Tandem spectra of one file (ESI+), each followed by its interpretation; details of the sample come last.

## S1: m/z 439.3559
	[95.0845 384] <C7H11+>
	[107.0847 331] <C8H11+>
	[109.0996 607]
	[121.1008 399] <C9H13+>
	[133.0992 453]
	[135.1162 421] <C10H15+>
	[149.1315 373] <C11H17+>
	[153.0893 243]
	[159.1184 301]
	[161.1329 239] <C12H17+>
	[163.1463 380]
	[173.1310 274] <C13H17+>
	[175.1482 330] <C13H19+>
	[177.1673 265]
	[189.1623 854] <C14H21+>
	[191.1784 388] <C14H23+>
	[201.1620 889] <C15H21+>
	[203.1786 1000] <C15H23+>
	[204.1804 309]
	[205.1953 467] <C15H25+>
	[215.1790 280] <C16H23+>
	[439.3563 354] <precursor>
Interpretation: Composition C30H47O2+; not identified further. Likely class: Prenol lipids. Retention 425 s.

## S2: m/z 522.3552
	[104.1062 168] <C5H14NO+>
	[184.0727 1000] <C5H15NO4P+>
	[258.1103 43]
	[504.3492 59]
	[522.3592 102] <precursor>
Interpretation: LPC 18:1, C26H52NO7P, [M+H]+; lysophosphatidylcholine by its class-specific fragments. Retention 369 s.

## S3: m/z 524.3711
	[104.1065 164] <C5H14NO+>
	[184.0720 1000] <C5H15NO4P+>
	[185.0754 112]
	[314.1909 54]
	[341.3026 87] <C21H41O3+>
	[506.3580 70] <C26H53NO6P+ (loss of H2O)>
	[524.3719 114] <precursor>
Interpretation: Level 3: LPC 18:0 | C26H54NO7P | [M+H]+. Retention 395 s.

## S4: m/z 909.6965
	[175.1468 122] <C13H19+>
	[187.1487 64] <C14H19+>
	[189.1627 126] <C14H21+>
	[201.1621 135] <C15H21+>
	[203.1794 471] <C15H23+>
	[204.1829 107]
	[205.1578 453] <C14H21O+>
	[206.1578 66]
	[221.1890 81] <C15H25O+>
	[231.1772 60]
	[245.1919 99] <C17H25O+>
	[249.1827 154] <C16H25O2+>
	[261.1822 79]
	[315.2358 60]
	[391.3303 102]
	[409.3460 1000] <C29H45O+>
	[410.3512 364]
	[411.3552 63]
	[437.3437 311] <C30H45O2+>
	[438.3446 170]
	[455.3522 366] <C30H47O3+>
	[456.3512 106]
Interpretation: Composition C60H93O6+; not identified further. Retention 453 s.

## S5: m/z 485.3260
	[105.0683 358]
	[107.0845 499] <C8H11+>
	[109.1007 364] <C8H13+>
	[119.0856 711] <C9H11+>
	[121.1008 705] <C9H13+>
	[147.1176 592] <C11H15+>
	[149.1302 294]
	[159.1166 499] <C12H15+>
	[163.1470 455] <C12H19+>
	[173.1320 944] <C13H17+>
	[175.1486 485] <C13H19+>
	[177.1626 383] <C13H21+>
	[187.1478 1000] <C14H19+>
	[189.1629 533] <C14H21+>
	[201.1592 421]
	[203.1433 521] <C14H19O+>
	[203.1798 489] <C15H23+>
	[205.1594 378] <C14H21O+>
	[219.1353 417]
	[231.1366 320] <C15H19O2+>
	[233.1529 354] <C15H21O2+>
	[245.1559 485]
Interpretation: Composition C30H45O5+; not identified further. Retention 330 s.

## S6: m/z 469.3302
	[109.1008 58] <C8H13+>
	[119.0876 66]
	[121.0970 53]
	[133.1050 53]
	[147.1164 65] <C11H15+>
	[153.0924 67]
	[173.1246 52]
	[175.1459 116]
	[177.1267 101] <C12H17O+>
	[187.1451 91]
	[189.1631 275] <C14H21+>
	[205.1581 71] <C14H21O+>
	[213.1378 61]
	[217.1596 201] <C15H21O+>
	[233.1531 227] <C15H21O2+>
	[235.1694 70] <C15H23O2+>
	[271.2027 58]
	[405.3180 125] <C29H41O+ (loss of CH2O2 + H2O)>
	[423.3264 373] <C29H43O2+ (loss of CH2O2)>
	[424.3222 129]
	[467.2951 53]
	[469.3298 1000] <precursor>
Interpretation: Composition C30H45O4+; not identified further. Likely class: Prenol lipids. Retention 388 s.

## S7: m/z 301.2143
	[105.0574 59]
	[109.1019 70] <C8H13+>
	[117.0703 319] <C9H9+>
	[129.0702 96] <C10H9+>
	[131.0868 384] <C10H11+>
	[133.1009 1000] <C10H13+>
	[134.1028 129]
	[134.1159 98]
	[145.0990 93]
	[157.0992 163]
	[159.1142 278]
	[173.1317 345] <C13H17+>
	[185.1348 106]
	[195.1172 59]
	[196.0978 70]
	[199.1463 113] <C15H19+>
	[203.1104 56]
	[217.0861 56]
	[217.1052 55]
	[238.1116 91]
	[247.1109 125]
	[255.2133 63]
Interpretation: Composition C20H29O2+; not identified further. Likely class: Prenol lipids. Retention 398 s.

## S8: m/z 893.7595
	[165.0902 257] <C10H13O2+>
	[219.1365 44] <C14H19O2+>
	[429.3725 1000] <C29H49O2+>
	[430.3734 220]
Interpretation: Composition C58H101O6+; not identified further. Retention 549 s.

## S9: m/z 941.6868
	[177.1614 182]
	[187.1446 115]
	[189.1609 171]
	[201.1617 262]
	[203.1801 139] <C15H23+>
	[205.1589 499] <C14H21O+>
	[206.1610 89]
	[207.1731 101] <C14H23O+>
	[215.1772 90]
	[219.1731 349] <C15H23O+>
	[265.1807 201] <C16H25O3+>
	[277.1781 95] <C17H25O3+>
	[395.3308 198] <C28H43O+>
	[407.3282 561] <C29H43O+>
	[408.3355 172]
	[409.3430 111] <C29H45O+>
	[425.3389 780] <C29H45O2+>
	[426.3414 231]
	[453.3326 540] <C30H45O3+>
	[454.3376 149]
	[471.3449 1000] <C30H47O4+>
	[472.3495 342]
Interpretation: Composition C60H93O8+; not identified further. Likely class: Prenol lipids. Retention 344 s.

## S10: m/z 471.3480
	[109.1009 363] <C8H13+>
	[119.0832 355]
	[121.0984 220]
	[135.1151 400]
	[145.0986 241]
	[147.1140 374]
	[163.1476 328] <C12H19+>
	[175.1482 541] <C13H19+>
	[177.1618 526]
	[187.1481 479] <C14H19+>
	[188.1523 205]
	[189.1625 870] <C14H21+>
	[190.1672 252]
	[199.1449 209]
	[201.1619 1000] <C15H21+>
	[213.1664 277]
	[215.1795 597] <C16H23+>
	[216.1801 213]
	[217.1557 225]
	[227.1781 203] <C17H23+>
	[231.1747 246] <C16H23O+>
	[407.3285 500] <C29H43O+ (loss of CH2O2 + H2O)>
Interpretation: Composition C30H47O4+; not identified further. Retention 422 s.
Chance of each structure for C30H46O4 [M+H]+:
C=C(C)C1CCC2(C(=O)O)CCC3(C)C(CCC4C5(C)CCC(=O)C(C)(C)C5C(O)CC43C)C12 0.14
not listed 0.86

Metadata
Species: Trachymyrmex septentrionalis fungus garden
MS platform: maXis
Sample metadata: latitude and longitude as deposited: 34.58 N, 78.45 W; material: fungus garden; method: reverse phase C18, ESI positive, maXis Q-TOF; extract: dichloromethane-methanol 2:1
Data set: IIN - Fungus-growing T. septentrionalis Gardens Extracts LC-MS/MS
